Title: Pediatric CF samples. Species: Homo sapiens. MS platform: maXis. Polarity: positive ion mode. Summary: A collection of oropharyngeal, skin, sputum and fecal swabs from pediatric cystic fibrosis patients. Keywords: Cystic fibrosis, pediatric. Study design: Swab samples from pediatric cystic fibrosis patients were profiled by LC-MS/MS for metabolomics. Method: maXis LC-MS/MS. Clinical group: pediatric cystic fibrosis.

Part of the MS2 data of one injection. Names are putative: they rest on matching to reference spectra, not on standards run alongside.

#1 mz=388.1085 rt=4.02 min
# Big peaks [>40%]
181.0466
# Mid-size peaks [10-40%]
185.0759 [C13H10F+],197.0074,215.0196 [C12H6FNS+•],249.0420 [C13H9F2NS+•],267.0515 [C16H10FNS+•],285.0625 [C16H8F3N2+]
# Small peaks [<10%]
105.0268,153.0536 [C6H11F2S+],178.9967,182.0490,191.0193,223.0224,223.0501,224.0454 [C7H9F3N3S+],233.0791 [C14H14FS+],253.0740,259.0459,268.0586 [C16H11FNS+],281.0656,282.0824 [C16H10F2N3+],283.0830,286.0739,301.0529,307.0769 [C17H14F3S+ loss of C3H3N3],309.0632 [C18H8F3N2+ loss of C2H9NS],325.0593 [C18H11F2N2S+ loss of C2H6FN],385.0836
ID: Formula C20H16F3N3S ([M+H]+), rings plus double bonds: 13. No structure assigned.

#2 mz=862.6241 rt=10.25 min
# Big peaks [>40%]
264.2658,520.5070 [C34H66NO2+]
# Mid-size peaks [10-40%]
265.2721,502.4975 [C34H64NO+],521.5090,547.3952,844.6100
# Small peaks [<10%]
252.2643,253.2699,256.2646,282.2756,293.2154,365.1347,371.2371,490.4927,503.5014,504.5060,517.3837,522.5083,525.8452,538.5127,539.5261,548.3958,845.6140,846.6340,859.5556,859.5911,860.6456
ID: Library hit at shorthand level: Hex2Cer 18:1;O2/16:0 | C46H87NO13 | [M+H]+.

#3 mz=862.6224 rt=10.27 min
# Big peaks [>40%]
264.2660,520.5061 [C34H66NO2+]
# Mid-size peaks [10-40%]
265.2679,282.2764,502.4940,503.4978,521.5105,547.3957,844.6123 [C46H86NO12+ loss of H2O]
# Small peaks [<10%]
233.1118,247.2388,252.2691 [C17H34N+],266.2738,283.2768,293.2078,365.1344,366.1360,490.4950 [C33H64NO+],491.4942,504.5078,517.3849,518.3890,522.5132,548.3929,682.5585 [C40H76NO7+],845.6214,846.6234,860.6160
ID: C46H87NO13, seen as [M+H]+: Hex2Cer 18:1;O2/16:0.

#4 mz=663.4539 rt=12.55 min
# Big peaks [>40%]
439.1999 [C26H32O4P+],495.2649 [C30H40O4P+],551.3282 [C34H48O4P+]
# Mid-size peaks [10-40%]
440.2083 [C26H33O4P+•],496.2715 [C30H41O4P+•],552.3323,607.3873 [C38H56O4P+ loss of C4H8],608.3926,663.4545 [C42H64O4P+ precursor]
# Small peaks [<10%]
151.8498,226.9439,245.1463,255.2297,274.1941,327.0809,363.1694,365.1297,383.1355,384.1421,441.2274,497.2748,510.5588,553.3363,555.3635,609.3970,613.4855,661.4827,661.5416
ID: [M+H]+, C42H63O4P, CC(C)(C)c1ccc(OP(=O)(Oc2ccc(C(C)(C)C)cc2C(C)(C)C)Oc2ccc(C(C)(C)C)cc2C(C)(C)C)c(C(C)(C)C)c1, Tris(2,4-di-tert-butylphenyl)phosphate [level 2]

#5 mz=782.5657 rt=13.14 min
# Big peaks [>40%]
184.0696
# Mid-size peaks [10-40%]
389.3008 [C23H42NaO3+],599.4977 [C37H68NaO4+],723.4847,782.5677 [C42H82NNaO8P+ precursor]
# Small peaks [<10%]
121.0920,146.9772,147.9822,208.0062,226.9513,256.8220,279.2766,321.2491,361.2756,362.2726,363.2941,390.3094,392.2802,421.3479,577.5261,598.5007,600.5038,639.5643 [C41H76NaO3+],721.4708,723.5535,724.4922,780.5856,780.6293
ID: Ion formula C42H82NNaO8P+; adduct and structure open. This ion alone may not settle the call. Confidence 0.97.
